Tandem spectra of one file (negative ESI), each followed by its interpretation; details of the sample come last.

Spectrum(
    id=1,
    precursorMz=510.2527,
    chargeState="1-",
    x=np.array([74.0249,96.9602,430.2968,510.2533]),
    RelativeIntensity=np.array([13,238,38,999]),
    ann=["C2H4NO2-","HO4S-","C26H40NO4-","C26H40NO7S- precursor"]
)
Likely formula C26H41NO7S ([M-H]-, ion C26H40NO7S-). Class: Steroids and steroid derivatives.
Ranked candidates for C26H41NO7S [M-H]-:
CC(CCC(=O)NCC(=O)O)C1CCC2C3CC=C4CC(OS(=O)(=O)O)CCC4(C)C3CCC12C (0.49)
none of these (0.51)

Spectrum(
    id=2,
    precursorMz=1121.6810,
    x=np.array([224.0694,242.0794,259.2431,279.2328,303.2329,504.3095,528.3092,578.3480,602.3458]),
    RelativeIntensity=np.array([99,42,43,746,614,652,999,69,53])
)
Unassigned.

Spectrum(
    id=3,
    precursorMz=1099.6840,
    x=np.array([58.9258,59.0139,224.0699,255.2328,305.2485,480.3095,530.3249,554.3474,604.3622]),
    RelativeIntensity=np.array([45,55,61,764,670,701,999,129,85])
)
No annotation.

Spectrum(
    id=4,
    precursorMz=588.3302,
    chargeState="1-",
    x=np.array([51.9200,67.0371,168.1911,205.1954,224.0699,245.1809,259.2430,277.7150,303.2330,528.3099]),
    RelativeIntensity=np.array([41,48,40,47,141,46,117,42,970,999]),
    ann=["","","","C15H25-","C7H15NO5P-","","C19H31-","","C20H31O2-","C27H47NO7P-"]
)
lysophosphatidylcholine; LPC 20:4; C28H50NO7P; [M+HCOO]-. The chain is known only by its carbons and double bonds.

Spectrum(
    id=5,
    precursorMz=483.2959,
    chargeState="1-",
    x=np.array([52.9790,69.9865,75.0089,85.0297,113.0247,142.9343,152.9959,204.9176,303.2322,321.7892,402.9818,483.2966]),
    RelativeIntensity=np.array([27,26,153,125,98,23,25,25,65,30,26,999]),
    ann=["","","C2H3O3-","C4H5O2-","C5H5O3-","","","","C20H31O2-","","","C26H43O8- precursor"]
)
Composition C26H43O8-; not identified further.

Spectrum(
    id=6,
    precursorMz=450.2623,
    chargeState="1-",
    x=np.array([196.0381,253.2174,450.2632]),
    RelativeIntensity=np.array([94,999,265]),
    ann=["C5H11NO5P-","C16H29O2-","C21H41NO7P- precursor"]
)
Fragments are those of a lysophosphatidylethanolamine. Mass fits LPE 16:1, C21H42NO7P, as [M-H]-.

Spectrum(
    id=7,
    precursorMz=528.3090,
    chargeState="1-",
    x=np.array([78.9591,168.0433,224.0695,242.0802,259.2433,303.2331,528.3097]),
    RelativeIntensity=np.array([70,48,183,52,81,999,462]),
    ann=["O3P-","C4H11NO4P-","C7H15NO5P-","C7H17NO6P-","C19H31-","C20H31O2-","C27H47NO7P- precursor"]
)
Composition C27H47NO7P-; not identified further. Class: Glycerophospholipids. Possibly an in-source product of scan 2.

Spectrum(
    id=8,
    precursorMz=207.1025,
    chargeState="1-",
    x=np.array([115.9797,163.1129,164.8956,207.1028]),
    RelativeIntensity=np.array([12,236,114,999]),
    ann=["","C11H15O-","","C12H15O3- precursor"]
)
Likely formula C12H16O3 ([M-H]-, ion C12H15O3-).

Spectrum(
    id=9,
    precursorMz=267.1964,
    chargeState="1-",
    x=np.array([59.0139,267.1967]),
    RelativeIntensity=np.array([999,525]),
    ann=["C2H3O2-","C16H27O3- precursor"]
)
Ion formula probably C16H27O3-.

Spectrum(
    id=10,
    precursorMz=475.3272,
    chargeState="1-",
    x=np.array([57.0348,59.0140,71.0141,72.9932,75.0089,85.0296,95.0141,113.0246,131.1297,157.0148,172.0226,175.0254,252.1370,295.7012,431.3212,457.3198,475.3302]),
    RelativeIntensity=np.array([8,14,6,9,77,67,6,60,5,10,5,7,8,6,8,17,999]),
    ann=["C3H5O-","C2H3O2-","C3H3O2-","C2HO3-","C2H3O3-","C4H5O2-","C5H3O2-","C5H5O3-","","C6H5O5-","","C6H7O6-","","","","","C25H47O8- precursor"]
)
Likely formula C25H48O8 ([M-H]-, ion C25H47O8-).

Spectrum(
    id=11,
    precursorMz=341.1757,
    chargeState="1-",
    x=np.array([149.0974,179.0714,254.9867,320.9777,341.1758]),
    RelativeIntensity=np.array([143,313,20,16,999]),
    ann=["C10H13O-","C10H11O3-","","","C21H25O4- precursor"]
)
Likely formula C21H26O4 ([M-H]-, ion C21H25O4-).

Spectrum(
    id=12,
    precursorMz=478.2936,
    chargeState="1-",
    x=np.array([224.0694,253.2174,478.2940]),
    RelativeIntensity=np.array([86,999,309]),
    ann=["C7H15NO5P-","C16H29O2-","C23H45NO7P- precursor"]
)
Likely formula C23H46NO7P ([M-H]-, ion C23H45NO7P-). Class: Glycerophospholipids.
Ranked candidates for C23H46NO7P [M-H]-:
CCCCCCC=CCCCCCCCC(=O)OCC(O)COP(=O)(O)OCCN(C)C (in silico) (0.15)
none of these (0.85)

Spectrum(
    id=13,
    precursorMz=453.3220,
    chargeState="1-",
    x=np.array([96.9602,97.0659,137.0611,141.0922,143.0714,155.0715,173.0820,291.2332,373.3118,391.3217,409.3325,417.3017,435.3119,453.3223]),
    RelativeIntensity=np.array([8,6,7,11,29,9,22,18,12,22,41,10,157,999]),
    ann=["","C6H9O-","C8H9O2-","C8H13O2-","C7H11O3-","C8H11O3-","C8H13O4-","C19H31O2-","C25H41O2-","C25H43O3-","C25H45O4-","C26H41O4-","C26H43O5-","C26H45O6- precursor"]
)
Likely formula C26H46O6 ([M-H]-, ion C26H45O6-).

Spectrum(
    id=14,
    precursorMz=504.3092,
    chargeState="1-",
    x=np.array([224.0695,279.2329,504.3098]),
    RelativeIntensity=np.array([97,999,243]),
    ann=["C7H15NO5P-","C18H31O2-","C25H47NO7P- precursor"]
)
Likely formula C25H48NO7P ([M-H]-, ion C25H47NO7P-). Class: Glycerophospholipids.
Ranked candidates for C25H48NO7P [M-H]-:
CCCCCC=CCC=CCCCCCCCC(=O)OCC(O)COP(=O)(O)OCCN(C)C (in silico) (0.13)
CCCCCC=CCC=CCCCCCCCC(=O)OC(CO)COP(=O)(O)OCCN(C)C (0.13)
none of these (0.74)

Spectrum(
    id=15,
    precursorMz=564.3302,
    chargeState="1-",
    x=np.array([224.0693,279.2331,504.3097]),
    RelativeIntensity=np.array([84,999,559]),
    ann=["C7H15NO5P-","C18H31O2-","C25H47NO7P-"]
)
Fragments are those of a lysophosphatidylcholine. Mass fits LPC 18:2, C26H50NO7P, as [M+HCOO]-. Double-bond position and branching are not determined.

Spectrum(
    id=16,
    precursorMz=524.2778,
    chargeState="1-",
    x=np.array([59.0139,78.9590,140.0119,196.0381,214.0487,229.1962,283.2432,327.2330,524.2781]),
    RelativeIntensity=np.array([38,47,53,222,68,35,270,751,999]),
    ann=["C2H3O2-","O3P-","C2H7NO4P-","C5H11NO5P-","C5H13NO6P-","C17H25-","C21H31-","C22H31O2-","C27H43NO7P- precursor"]
)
Level 3: LPE 22:6 | C27H44NO7P | [M-H]-. The chain is known only by its carbons and double bonds.

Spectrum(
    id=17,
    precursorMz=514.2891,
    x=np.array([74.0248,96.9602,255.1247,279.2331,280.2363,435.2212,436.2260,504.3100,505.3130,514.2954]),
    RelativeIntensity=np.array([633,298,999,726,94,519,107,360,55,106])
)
No confident match or formula.

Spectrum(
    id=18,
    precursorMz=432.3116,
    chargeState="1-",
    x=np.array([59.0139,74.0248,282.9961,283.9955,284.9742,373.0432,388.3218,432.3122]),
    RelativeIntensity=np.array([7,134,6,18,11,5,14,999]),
    ann=["C2H3O2-","C2H4NO2-","","","","","C25H42NO2-","C26H42NO4- precursor"]
)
[M-H]- of C26H43NO4: Glycolithocholic acid, CC(CCC(=O)NCC(=O)O)C1CCC2C3CCC4CC(O)CCC4(C)C3CCC12C, or an isomer much like it. Class: Steroids and steroid derivatives.
Ranked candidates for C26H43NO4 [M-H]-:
Glycolithocholic acid, CC(CCC(=O)NCC(=O)O)C1CCC2C3CCC4CC(O)CCC4(C)C3CCC12C (0.46)
COC1CC2C(CCC3CCCCC32C)C2CCC(CCCC(=O)NCC(=O)O)C12C (0.03)
none of these (0.51)

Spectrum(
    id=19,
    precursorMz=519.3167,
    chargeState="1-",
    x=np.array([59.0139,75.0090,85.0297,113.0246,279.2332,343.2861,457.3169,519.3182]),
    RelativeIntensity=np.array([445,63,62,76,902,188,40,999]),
    ann=["C2H3O2-","C2H3O3-","C4H5O2-","C5H5O3-","C18H31O2-","C20H39O4-","C25H45O7-","C26H47O10- precursor"]
)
Ion formula probably C26H47O10-.

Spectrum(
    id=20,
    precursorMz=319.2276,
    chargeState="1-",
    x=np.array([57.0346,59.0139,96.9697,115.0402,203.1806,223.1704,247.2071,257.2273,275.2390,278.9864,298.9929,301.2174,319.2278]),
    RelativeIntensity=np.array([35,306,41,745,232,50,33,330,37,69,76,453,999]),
    ann=["C3H5O-","C2H3O2-","","C5H7O3-","C15H23-","C14H23O2-","C17H27O-","C19H29-","C19H31O-","","","C20H29O2-","C20H31O3- precursor"]
)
Lipid FA 20:4;O (C20H32O3, [M-H]-), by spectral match. Compound class: fatty acid. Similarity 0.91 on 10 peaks.
